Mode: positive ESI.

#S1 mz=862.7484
mz[261.2222] = 8.7 (C18H29O+), mz[317.2469] = 2.2
mz[545.4575] = 8.9 (C35H61O4+), mz[547.4725] = 3.9
mz[549.4853] = 25.0 (C35H65O4+), mz[563.4624] = 2.6
mz[564.4724] = 2.2, mz[571.4697] = 14.1
mz[573.4806] = 11.2, mz[575.4891] = 2.6
mz[591.4866] = 2.1, mz[599.4996] = 15.5
mz[809.6920] = 9.0, mz[827.7065] = 100.0 (C53H95O6+ (H2O + NH3 lost))
mz[845.7262] = 3.1, mz[862.7430] = 59.6 (precursor)
Result: C53H100NO7+; most likely C53H96O7 as [M+NH4]+. No structure assigned. Estimated probability 0.93. Retention 539 s.

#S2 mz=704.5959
mz[135.1159] = 2.3, mz[147.1163] = 3.2
mz[161.1324] = 2.8, mz[184.0725] = 4.2
mz[215.1794] = 2.1, mz[233.2273] = 2.7
mz[243.2122] = 2.1, mz[257.2218] = 2.1
mz[301.2154] = 7.7 (C20H29O2+), mz[367.3369] = 3.4
mz[369.3505] = 100.0 (C27H45+), mz[669.5607] = 20.4 (C47H73O2+ (H2O + NH3 lost))
Result: Lipid CE 20:5;O (C47H74O3, [M+NH4]+); chains and positions are not fixed. Estimated probability 0.94. Retention 539 s.

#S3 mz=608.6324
mz[83.0849] = 0.7, mz[268.3000] = 27.8 (C18H38N+)
mz[286.2904] = 0.6, mz[286.3123] = 6.8 (C18H40NO+)
mz[340.3510] = 10.1, mz[590.5975] = 7.5
mz[590.6290] = 25.1, mz[591.6121] = 5.8
mz[608.6349] = 100.0 (precursor)
Result: C40H82NO2+; most likely C40H81NO2 as [M+H]+. No structure assigned. Estimated probability 0.99. Retention 536 s.
Chance of each structure for C40H81NO2 [M+H]+: N-[(2S,3R)-3-hydroxyoctadecan-2-yl]docosanamide, CCCCCCCCCCCCCCCCCCCCCC(=O)NC(C)C(O)CCCCCCCCCCCCCCC, p=0.30; CCCCCCCCCCCCCCCCCCCCCC(=O)NC(CO)CCCCCCCCCCCCCCCC (in silico), p=0.05; not listed, p=0.65

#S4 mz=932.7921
mz[277.2108] = 1.6, mz[489.3654] = 1.0
mz[491.3683] = 2.9 (C37H47+), mz[493.3849] = 2.3 (C37H49+)
mz[533.4224] = 2.4, mz[577.5142] = 1.5
mz[587.4608] = 1.3, mz[603.5321] = 15.9 (C39H71O4+)
mz[613.4802] = 5.3, mz[615.4980] = 23.5
mz[617.5027] = 3.8, mz[633.5158] = 1.7
mz[635.4769] = 1.0, mz[641.5076] = 1.8
mz[672.6299] = 1.4, mz[773.6224] = 13.3
mz[797.6676] = 1.1, mz[815.6943] = 1.9
mz[879.7412] = 6.8 (C57H99O6+ (2 H2O + NH3 lost)), mz[897.7537] = 24.4 (C57H101O7+ (H2O + NH3 lost))
mz[915.7155] = 1.9, mz[932.7862] = 100.0 (precursor)
Result: [M+NH4]+ of C57H102O8. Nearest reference: TG 54:4;O2; the fit is partial. Retention 533 s.

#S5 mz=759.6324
mz[86.0952] = 2.1, mz[125.0011] = 4.9
mz[184.0735] = 100.0 (C5H15NO4P+), mz[185.0763] = 11.0
mz[576.5059] = 2.6, mz[742.6075] = 4.0
mz[759.6336] = 52.4 (precursor)
Result: Lipid SM 38:1;O2 (C43H87N2O6P, [M+H]+); chains and positions are not fixed. Estimated probability 0.99. Retention 539 s.

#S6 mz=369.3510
mz[135.1170] = 11.4 (C10H15+), mz[147.1175] = 6.8 (C11H15+)
mz[161.1306] = 2.4, mz[175.1482] = 3.7 (C13H19+ (C14H26 lost))
mz[179.1819] = 1.2, mz[189.1609] = 2.6
mz[195.1049] = 3.9, mz[203.1744] = 6.0
mz[217.1940] = 10.3 (C16H25+ (C11H20 lost)), mz[243.2075] = 5.8
mz[273.2535] = 4.6, mz[369.3505] = 100.0 (precursor)
Result: Composition C27H45+; not identified further. Estimated probability 0.95. Retention 541 s.

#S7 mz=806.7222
mz[88.1130] = 16.5, mz[184.0732] = 24.5 (C9H12O4+•)
mz[313.2599] = 3.7, mz[343.2594] = 4.8
mz[495.4553] = 6.4, mz[521.4447] = 9.7
mz[533.4132] = 2.4, mz[547.4421] = 3.3
mz[547.4693] = 7.0 (C35H63O4+), mz[547.4897] = 3.1
mz[549.4825] = 9.1, mz[575.5028] = 100.0 (C37H67O4+)
mz[577.5165] = 11.1 (C37H69O4+), mz[589.5015] = 3.0
mz[603.5301] = 11.2, mz[623.5013] = 8.0
mz[702.5999] = 19.1, mz[747.4696] = 2.4
mz[776.6176] = 2.5, mz[789.6431] = 8.7
Result: C50H96NO6+; most likely C50H92O6 as [M+NH4]+. No structure assigned. Class: Glycerolipids. Estimated probability 0.94. Retention 555 s.

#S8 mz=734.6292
mz[184.0737] = 2.9, mz[261.2211] = 2.1 (C18H29O+)
mz[263.2398] = 1.3, mz[435.3466] = 10.5 (C27H47O4+)
mz[437.3619] = 13.7 (C27H49O4+), mz[439.3763] = 10.4 (C27H51O4+)
mz[461.3606] = 7.8 (C29H49O4+), mz[463.3809] = 3.3 (C29H51O4+)
mz[465.4088] = 1.6, mz[489.3860] = 3.4
mz[493.4287] = 1.2 (C31H57O4+), mz[517.4227] = 7.2 (C33H57O4+)
mz[519.4451] = 1.1, mz[545.4585] = 3.8 (C35H61O4+ (C10H23NO2 lost))
mz[547.4691] = 3.8 (C35H63O4+ (C10H21NO2 lost)), mz[573.4858] = 5.7 (C37H65O4+ (C8H19NO2 lost))
mz[575.4987] = 10.1, mz[601.5158] = 6.5 (C39H69O4+ (C6H15NO2 lost))
mz[616.1757] = 1.2, mz[699.6094] = 1.8
mz[717.5991] = 4.2 (C45H81O6+ (NH3 lost)), mz[734.6257] = 100.0 (precursor)
Result: [M+NH4]+ of TG 42:3, C45H80O6 (rule-based lipid annotation). Retention 542 s.

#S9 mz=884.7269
mz[275.1973] = 3.7, mz[277.2147] = 5.8 (C18H29O2+)
mz[309.2295] = 3.5, mz[523.4722] = 9.4 (C33H63O4+)
mz[547.4697] = 6.7 (C35H63O4+), mz[549.4883] = 7.5 (C35H65O4+)
mz[573.4871] = 22.2 (C37H65O4+), mz[575.5062] = 22.4
mz[585.4446] = 7.5, mz[587.4673] = 33.8 (C37H63O5+)
mz[589.4807] = 16.9 (C37H65O5+), mz[597.4793] = 5.9
mz[599.5013] = 11.8 (C39H67O4+), mz[601.5187] = 11.4 (C39H69O4+)
mz[611.4632] = 28.2 (C39H63O5+), mz[613.4874] = 17.1
mz[765.6089] = 3.1, mz[824.6697] = 12.3
mz[825.6360] = 4.8, mz[826.6740] = 3.5
mz[849.6942] = 35.9 (C55H93O6+ (H2O + NH3 lost)), mz[867.7047] = 100.0 (C55H95O7+ (NH3 lost))
Result: Composition C55H98NO7+; not identified further. Estimated probability 0.98. Retention 538 s.

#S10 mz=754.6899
mz[88.1125] = 42.9, mz[89.1140] = 1.0
mz[280.2583] = 1.1, mz[481.3695] = 1.4
mz[495.4119] = 1.5, mz[495.4403] = 4.8 (C31H59O4+)
mz[523.4719] = 12.2 (C33H63O4+), mz[551.5049] = 8.1 (C35H67O4+)
mz[672.6243] = 3.0, mz[696.6403] = 0.9
mz[754.6888] = 100.0 (precursor)
Result: Composition C46H92NO6+; not identified further. Class: Glycerolipids. Estimated probability 0.98. Retention 547 s.

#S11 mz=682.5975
mz[239.2329] = 1.0, mz[265.2515] = 1.8 (C18H33O+)
mz[381.2988] = 3.9 (C23H41O4+), mz[383.3155] = 31.9 (C23H43O4+)
mz[385.3448] = 3.7, mz[409.3309] = 37.9 (C25H45O4+)
mz[411.3447] = 5.0 (C25H47O4+), mz[437.3597] = 6.5 (C27H49O4+)
mz[465.3913] = 7.6 (C29H53O4+), mz[467.4161] = 1.0
mz[493.4198] = 3.7, mz[521.4566] = 5.4 (C33H61O4+ (C8H19NO2 lost))
mz[549.4915] = 7.4, mz[577.5164] = 28.8 (C37H69O4+ (C4H11NO2 lost))
mz[605.5616] = 1.5, mz[633.6225] = 1.0
mz[646.6302] = 1.0, mz[647.5688] = 1.0
mz[664.6396] = 1.5, mz[664.6675] = 2.1
mz[665.4572] = 3.3, mz[682.5944] = 100.0 (precursor)
Result: triacylglycerol; TG 38:1; C41H76O6; [M+NH4]+. Retention 531 s.

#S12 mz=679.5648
mz[59.0621] = 16.7, mz[105.0652] = 2.9
mz[229.1962] = 2.2, mz[247.2426] = 2.2
mz[293.2110] = 18.1 (C18H29O3+), mz[311.2230] = 12.2 (C18H31O4+)
mz[368.3461] = 3.4, mz[369.3493] = 100.0 (C27H45+)
mz[370.3397] = 3.0, mz[370.3494] = 4.6
mz[644.5397] = 4.5, mz[644.5684] = 3.0
Result: Composition C45H75O4+; not identified further. Estimated probability 0.98. Retention 528 s.

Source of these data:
Method: positive mode
Run type: pooled QC
Project: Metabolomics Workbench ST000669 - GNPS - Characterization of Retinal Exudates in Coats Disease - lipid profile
Keywords: Metabolomics Workbench, ST000669, MS analysis
